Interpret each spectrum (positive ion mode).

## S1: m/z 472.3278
57.070 29 C4H9+; 59.050 18 C3H7O+; 64.978 3;
71.086 1; 87.044 6 C4H7O2+; 89.060 22;
93.070 2; 117.055 100 C5H9O3+; 118.058 3;
121.065 25 C8H9O+; 133.086 14; 135.080 3;
147.081 6 C10H11O+; 161.081 6 C7H13O4+; 165.091 18 C10H13O2+;
177.112 3; 197.117 2; 200.952 2;
209.117 9 C12H17O3+; 233.190 10 C16H25O+; 249.134 3;
277.216 10 C18H29O2+ loss of C7H17NO5; 278.218 3; 315.179 6 C16H27O6+ loss of C9H19NO;
343.175 5 C17H27O7+ loss of C8H19N; 361.184 5; 447.350 1;
472.324 7 C25H46NO7+ (precursor)
Which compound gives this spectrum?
Ion C25H46NO7+, likely [M+NH4]+ of C25H42O7; structure open. Likely class: Benzene and substituted derivatives. (p = 0.94). Elutes at 420 s.
Possible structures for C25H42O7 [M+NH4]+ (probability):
COC(=O)COCCOCCOCCOCCOc1ccc(C(C)(C)CC(C)(C)C)cc1 (in silico), p=0.21
CCCCCCCCc1ccc(OCCOCCOCCOCCOCC(=O)OC)cc1, p=0.04
other, p=0.75

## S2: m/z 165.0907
55.973 1; 67.019 1; 67.054 10 C5H7+ loss of C5H6O2;
72.937 1; 81.070 9 C6H9+ loss of C4H4O2; 83.049 1 C5H7O+ loss of C5H6O;
83.060 5; 91.054 2 C7H7+ loss of C3H6O2; 93.070 3 C7H9+ loss of C3H4O2;
95.049 1; 95.085 5 C7H11+ loss of C3H2O2; 100.024 1;
105.070 2 C8H9+ loss of C2H4O2; 107.060 13; 107.085 1;
109.101 10 C8H13+ loss of C2O2; 119.085 9 C9H11+ loss of CH2O2; 120.080 3;
121.065 1 C8H9O+ loss of C2H4O; 121.101 4 C9H13+ loss of CO2; 122.072 3 C8H10O+•;
124.087 11; 137.096 27 C9H13O+ loss of CO; 138.099 1;
142.967 9; 147.117 7; 148.087 18;
165.091 100 C10H13O2+ (precursor)
What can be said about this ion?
The ion is C10H13O2+. Possibly formed in the source. (p = 0.99). Elutes at 424 s.

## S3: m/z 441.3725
81.070 36 C6H9+; 87.044 31 C4H7O2+; 93.070 21 C7H9+;
95.086 100 C7H11+; 107.086 48 C8H11+; 109.101 63 C8H13+;
111.080 34 C7H11O+; 119.086 29 C9H11+; 121.101 48 C9H13+;
123.117 30 C9H15+; 133.101 38 C10H13+; 135.117 47 C10H15+;
147.117 27 C11H15+; 149.133 41 C11H17+; 159.117 25 C12H15+;
161.133 41 C12H17+; 163.148 60 C12H19+; 165.091 52 C10H13O2+;
175.148 34 C13H19+; 177.164 32 C13H21+; 189.164 34 C14H21+;
201.164 29 C15H21+; 203.180 53 C15H23+; 215.180 35 C16H23+;
217.195 22 C16H25+; 229.195 38 C17H25+; 247.206 29 C17H27O+ loss of C13H22O;
423.362 43 C30H47O+ loss of H2O
Best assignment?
The ion is C30H49O2+. Likely class: Prenol lipids. (p = 1.00). Elutes at 428 s.

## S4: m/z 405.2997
95.086 2; 123.080 1; 151.075 100 C9H11O2+;
152.079 4; 175.112 2; 177.091 3;
189.127 1; 191.107 24 C12H15O2+; 192.110 1;
205.122 6 C13H17O2+; 387.289 7 C25H39O3+ loss of H2O
Annotation?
The ion is C25H41O4+. Likely class: Prenol lipids. (p = 1.00). Elutes at 438 s.

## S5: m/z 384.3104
57.070 81 C4H9+; 60.056 2; 72.899 2;
73.065 51 C4H9O+; 89.060 63; 90.977 3;
93.070 13 C7H9+; 117.091 58 C6H13O2+; 121.065 100 C8H9O+;
122.068 15; 133.086 33; 147.080 15 C10H11O+;
158.830 3; 165.091 70 C10H13O2+; 166.095 5;
207.135 3; 209.117 21 C12H17O3+ loss of C10H25NO; 233.190 4;
253.078 5; 255.159 86 C14H23O4+ loss of C8H19N; 256.163 5;
271.155 22; 272.157 7; 277.216 5;
317.207 28; 374.151 3
Identity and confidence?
Ion C22H42NO4+, likely [M+NH4]+ of C22H38O4; structure open. (p = 0.99). Elutes at 445 s.
Possible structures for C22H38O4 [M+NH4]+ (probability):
CCOCCOCCOCCOc1ccc(C(C)(C)CC(C)(C)C)cc1 (in silico), p=0.21
other, p=0.79

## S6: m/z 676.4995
57.070 43 C4H9+; 87.044 12 C4H7O2+; 89.060 100;
90.063 3; 91.054 3 C7H7+; 107.071 2 C4H11O3+;
121.065 21 C8H9O+; 131.070 5 C6H11O3+; 133.086 60;
135.081 3 C9H11O+; 147.080 16 C10H11O+; 149.096 5 C10H13O+;
163.112 3 C11H15O+; 165.091 14 C10H13O2+; 177.112 16;
177.128 13 C12H17O+; 191.107 3 C12H15O2+; 203.143 3;
205.159 3 C14H21O+; 209.118 5 C12H17O3+; 221.154 17;
233.190 6; 265.181 4; 277.216 5;
333.278 10 C22H37O2+; 447.348 3; 547.348 7;
603.406 2
Best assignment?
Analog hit: Nonoxynol-9 | CCCCCCCCCc1ccc(OCCOCCOCCOCCOCCOCCOCCOCCOCCO)cc1 | [M+NH4]+ | delta +42.0470 | +C3H6. Ion C36H70NO10+, neutral C36H66O10. Treat the relationship as a lead only. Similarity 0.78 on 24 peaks. Elutes at 450 s.

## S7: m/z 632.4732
57.070 38 C4H9+; 87.044 10 C4H7O2+; 89.060 100;
107.071 3; 119.049 3; 121.065 25 C8H9O+;
131.070 5 C6H11O3+; 133.086 67; 135.081 4;
147.080 15 C10H11O+; 149.096 6 C10H13O+; 163.111 3;
165.091 15 C10H13O2+; 167.106 4; 177.112 18;
177.128 18 C12H17O+; 203.143 4 C14H19O+; 205.159 4;
209.117 5 C12H17O3+; 221.154 29 C14H21O2+; 233.190 3;
265.180 7 C16H25O3+; 277.217 4; 333.279 8 C22H37O2+;
447.259 3; 447.346 3; 503.321 18 C26H47O9+ loss of C8H19N;
504.323 3
Annotation?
Ion C34H66NO9+, likely [M+NH4]+ of C34H62O9; structure open. Likely class: Benzene and substituted derivatives. (p = 1.00). Elutes at 450 s.

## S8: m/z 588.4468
57.070 43 C4H9+; 87.044 9 C4H7O2+; 89.060 100;
119.049 3; 121.065 37 C8H9O+; 131.070 4;
133.086 68; 135.080 4; 147.081 17 C10H11O+;
149.096 5 C10H13O+; 163.112 3; 165.091 23 C10H13O2+;
167.107 3; 177.112 18; 177.128 23 C12H17O+;
191.107 4; 203.143 4; 205.159 3;
209.117 6 C12H17O3+; 221.154 36 C14H21O2+; 222.157 3;
265.179 11 C16H25O3+; 333.279 4; 403.234 7 C20H35O8+ loss of C12H27N;
447.348 3; 459.295 37 C24H43O8+ loss of C8H19N; 460.295 4;
571.422 4
What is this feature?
Ion C32H62NO8+, likely [M+NH4]+ of C32H58O8; structure open. Likely class: Benzene and substituted derivatives. (p = 1.00). Elutes at 451 s.

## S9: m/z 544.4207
57.070 41 C4H9+; 87.044 7 C4H7O2+; 89.060 100;
93.070 2; 121.065 47 C8H9O+; 133.086 58;
134.090 2; 135.080 2; 147.080 13 C10H11O+;
149.096 2; 163.112 2; 165.091 36 C10H13O2+;
166.094 2; 167.107 3; 177.112 20;
177.128 19 C12H17O+; 191.106 2; 203.143 2;
209.117 11 C12H17O3+; 221.154 44 C14H21O2+; 222.158 2;
265.179 10 C16H25O3+; 271.154 3; 333.280 2;
359.207 18 C18H31O7+ loss of C12H27N; 415.269 68 C22H39O7+ loss of C8H19N; 416.273 6;
447.347 5 C28H47O4+ loss of C2H11NO3
Which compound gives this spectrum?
Ion C30H58NO7+, likely [M+NH4]+ of C30H54O7; structure open. Likely class: Benzene and substituted derivatives. (p = 0.99). Elutes at 452 s.

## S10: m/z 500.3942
57.070 30 C4H9+; 87.044 3; 89.060 80;
90.977 5; 93.070 4; 119.049 2;
121.065 55 C8H9O+; 122.068 2; 133.086 62;
134.090 1; 147.081 12 C10H11O+; 149.096 2;
158.964 3; 165.091 38 C10H13O2+; 177.112 11;
177.128 17 C12H17O+; 209.117 14 C12H17O3+; 221.154 29 C14H21O2+;
226.952 2; 227.128 7 C12H19O4+; 265.180 8 C16H25O3+;
271.153 3; 315.180 50 C16H27O6+ loss of C12H27N; 316.183 4;
371.243 100 C20H35O6+ loss of C8H19N; 372.246 10; 447.346 2;
500.395 2 C28H54NO6+ (precursor)
Which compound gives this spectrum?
Ion C28H54NO6+, likely [M+NH4]+ of C28H50O6; structure open. Likely class: Benzene and substituted derivatives. (p = 0.99). Elutes at 454 s.

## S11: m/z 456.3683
57.070 24 C4H9+; 87.044 2; 89.060 55;
90.063 1; 93.070 4 C7H9+; 95.049 2;
119.049 2; 121.065 59 C8H9O+; 122.068 2;
133.086 30; 147.081 8 C10H11O+; 165.091 44 C10H13O2+;
166.095 2; 177.112 8; 177.128 9 C12H17O+;
183.102 6 C10H15O3+; 209.118 11 C12H17O3+; 221.154 13 C14H21O2+;
227.127 4 C12H19O4+; 265.180 2; 271.154 100 C14H23O5+ loss of C12H27N;
272.157 7; 327.217 87 C18H31O5+ loss of C8H19N; 328.219 8;
447.348 2
Identity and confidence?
Ion C26H50NO5+, likely [M+NH4]+ of C26H46O5; structure open. Likely class: Benzene and substituted derivatives. (p = 0.98). Elutes at 455 s.

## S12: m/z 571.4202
57.070 55 C4H9+; 85.065 5 C5H9O+; 87.044 3;
89.060 100; 90.977 4; 91.054 4;
93.070 3; 121.065 59 C8H9O+; 133.086 73;
147.080 12 C10H11O+; 165.091 34 C10H13O2+; 177.113 15;
177.127 3; 209.117 17 C12H17O3+; 233.190 15 C16H25O+;
236.832 3; 242.885 3; 270.943 3;
277.215 14 C18H29O2+; 321.242 3; 333.276 4;
359.206 11 C18H31O7+; 373.211 12; 403.232 18 C20H35O8+ loss of C12H24;
417.314 3; 435.182 4; 471.331 4 C26H47O7+ loss of C6H12O
Best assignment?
Ion C32H59O8+, likely [M+H]+ of C32H58O8; structure open. Likely class: Benzene and substituted derivatives. (p = 0.98). Elutes at 456 s.

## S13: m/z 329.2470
67.055 11 C5H7+; 79.055 9 C6H7+; 81.070 18 C6H9+;
91.054 8 C7H7+; 93.070 17 C7H9+; 95.086 15 C7H11+;
105.070 8 C8H9+; 107.086 12 C8H11+; 109.102 12 C8H13+;
119.086 13 C9H11+; 121.101 18 C9H13+; 123.117 8 C9H15+;
131.086 14 C10H11+ loss of C12H22O2; 133.101 18 C10H13+ loss of C12H20O2; 135.117 12 C10H15+ loss of C12H18O2;
145.101 12 C11H13+ loss of C11H20O2; 147.117 12 C11H15+ loss of C11H18O2; 149.133 10 C11H17+ loss of C11H16O2;
159.117 9 C12H15+ loss of C10H18O2; 161.133 14 C12H17+ loss of C10H16O2; 163.149 11 C12H19+ loss of C10H14O2;
173.133 11 C13H17+ loss of C9H16O2; 175.147 10 C13H19+ loss of C9H14O2; 187.148 10 C14H19+ loss of C8H14O2;
201.163 10 C15H21+ loss of C7H12O2; 215.180 14 C16H23+ loss of C6H10O2; 311.237 11 C22H31O+ loss of H2O;
329.247 100 C22H33O2+ (precursor)
What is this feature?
The ion is C22H33O2+. Likely class: Fatty Acyls. (p = 1.00). Elutes at 458 s.

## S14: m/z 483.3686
57.070 61 C4H9+; 64.978 5; 71.086 3;
80.948 3; 87.045 3; 89.060 85;
90.977 7; 93.070 12 C7H9+; 117.003 3;
121.065 72 C8H9O+; 133.086 58; 147.080 5 C10H11O+;
165.091 59 C10H13O2+; 166.093 3; 177.113 11;
206.176 3; 209.118 25 C12H17O3+; 233.190 5 C16H25O+;
271.154 14 C14H23O5+; 277.214 6; 315.180 100 C16H27O6+ loss of C12H24;
316.184 5; 317.075 5; 407.745 3;
427.307 10 C24H43O6+ loss of C4H8; 442.116 43; 443.121 6;
457.218 3
Best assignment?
Ion C28H51O6+, likely [M+H]+ of C28H50O6; structure open. Likely class: Benzene and substituted derivatives. (p = 0.95). Elutes at 458 s.

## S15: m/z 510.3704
52.035 1; 57.070 3; 65.033 2;
67.054 2 C5H7+; 69.070 2 C5H9+; 81.070 4 C6H9+;
85.101 2; 90.977 14; 95.086 9 C7H11+;
109.101 4 C8H13+; 133.101 2 C10H13+; 135.116 4 C10H15+;
142.026 100 C2H9NO4P+; 147.116 13 C11H15+; 149.133 3 C11H17+;
158.965 2; 161.132 13 C12H17+; 175.148 2 C13H19+;
287.275 3; 359.236 2; 369.351 23 C27H45+ loss of C2H8NO4P;
370.354 3; 374.215 3; 418.668 2
Which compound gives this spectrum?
C29H52NO4P, [M+H]+: CC(C)CCCC(C)C1CCC2C3CC=C4CC(OP(=O)(O)OCCN)CCC4(C)C3CCC12C or an isomer (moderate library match). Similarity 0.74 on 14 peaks. Elutes at 460 s.

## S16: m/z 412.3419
57.070 20 C4H9+; 80.948 1; 82.945 2;
89.060 18; 90.977 3; 121.065 30 C8H9O+;
133.086 8; 139.076 3; 147.081 1;
165.091 26 C10H13O2+; 209.117 3; 227.128 100 C12H19O4+ loss of C12H27N;
228.131 6; 339.253 1
Best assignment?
The ion is C24H46NO4+. (p = 1.00). Elutes at 460 s.

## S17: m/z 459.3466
55.055 3; 69.070 8 C5H9+; 81.070 10 C6H9+;
83.086 5 C6H11+; 95.086 9 C7H11+; 97.101 6 C7H13+;
107.085 3; 109.101 6 C8H13+; 111.117 3;
121.101 4; 123.117 4; 129.988 3;
149.096 10 C10H13O+; 149.133 4; 163.111 4 C11H15O+;
165.091 100 C10H13O2+; 166.094 5; 175.112 5 C12H15O+;
177.091 8 C11H13O2+; 187.112 3; 191.107 7 C12H15O2+;
199.112 5 C14H15O+; 203.107 6 C13H15O2+; 205.123 15 C13H17O2+;
219.138 3; 413.346 4; 441.336 10 C29H45O3+ loss of H2O;
459.348 3 C29H47O4+ (precursor)
What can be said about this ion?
The ion is C29H47O4+. Likely class: Prenol lipids. (p = 1.00). Elutes at 464 s.

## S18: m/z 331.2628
67.055 26 C5H7+; 79.055 7 C6H7+; 81.070 40 C6H9+;
83.086 6 C6H11+; 91.054 8 C7H7+; 93.070 10 C7H9+;
95.086 33 C7H11+; 105.070 7 C8H9+; 107.085 20 C8H11+;
109.101 11 C8H13+; 119.086 29 C9H11+; 121.101 31 C9H13+;
123.117 8 C9H15+; 133.101 27 C10H13+ loss of C12H22O2; 135.117 34 C10H15+ loss of C12H20O2;
145.101 8 C11H13+ loss of C11H22O2; 147.117 23 C11H15+ loss of C11H20O2; 149.060 66 C9H9O2+ loss of C13H26;
159.116 5 C12H15+ loss of C10H20O2; 161.133 23 C12H17+ loss of C10H18O2; 163.148 6 C12H19+ loss of C10H16O2;
175.148 11 C13H19+ loss of C9H16O2; 189.164 7 C14H21+ loss of C8H14O2; 203.957 6;
235.169 7 C15H23O2+ loss of C7H12; 282.994 5; 308.904 5;
331.263 100 C22H35O2+ (precursor)
Which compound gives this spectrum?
The ion is C22H35O2+. (p = 1.00). Elutes at 470 s.

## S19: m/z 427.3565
55.055 4 C4H7+; 57.070 7 C4H9+; 69.070 28 C5H9+;
71.086 3; 81.070 5 C6H9+; 83.086 12 C6H11+;
89.060 3; 95.085 5 C7H11+; 97.101 7 C7H13+;
109.101 4; 111.117 4; 121.065 3;
123.117 2; 137.096 2; 149.096 8 C10H13O+;
163.112 7 C11H15O+; 165.091 100 C10H13O2+; 166.094 5;
175.112 3; 177.091 7 C11H13O2+; 189.127 2;
191.106 8 C12H15O2+; 203.107 5 C13H15O2+; 203.142 2;
205.122 11 C13H17O2+; 219.138 3; 231.138 2;
427.357 6 C29H47O2+ (precursor)
Identity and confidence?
The ion is C29H47O2+. Likely class: Prenol lipids. (p = 0.99). Elutes at 477 s.

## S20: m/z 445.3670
55.055 4 C4H7+; 57.070 10 C4H9+; 69.070 19 C5H9+;
71.086 3; 81.070 6 C6H9+; 83.086 13 C6H11+;
89.060 8; 95.086 5 C7H11+; 97.101 8 C7H13+;
109.101 4; 111.117 5 C8H15+; 121.065 5 C8H9O+;
133.086 5; 149.096 8 C10H13O+; 163.112 7 C11H15O+;
165.091 100 C10H13O2+; 166.094 6; 175.112 3;
177.091 7 C11H13O2+; 191.107 9 C12H15O2+; 203.107 7 C13H15O2+;
203.143 3; 205.122 15 C13H17O2+; 231.138 4 C15H19O2+;
315.180 6; 316.183 3; 427.357 14 C29H47O2+ loss of H2O;
428.359 3
Identity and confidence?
The ion is C29H49O3+. Likely class: Prenol lipids. (p = 1.00). Elutes at 478 s.

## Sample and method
Organism or sample type: Homo sapiens
Mass spectrometer: Q Exactive
Preparation in this study: Fecal samples (200 mg in 1 ml) extracted and analysed by C18 reversed-phase UHPLC on a Thermo Q Exactive in positive mode.
Sample: material: stool; method: C18 RP UHPLC positive, Q Exactive; treatment: stored dry (no buffer)
Project: Neurogerm Core buffer-stored samples.
Repository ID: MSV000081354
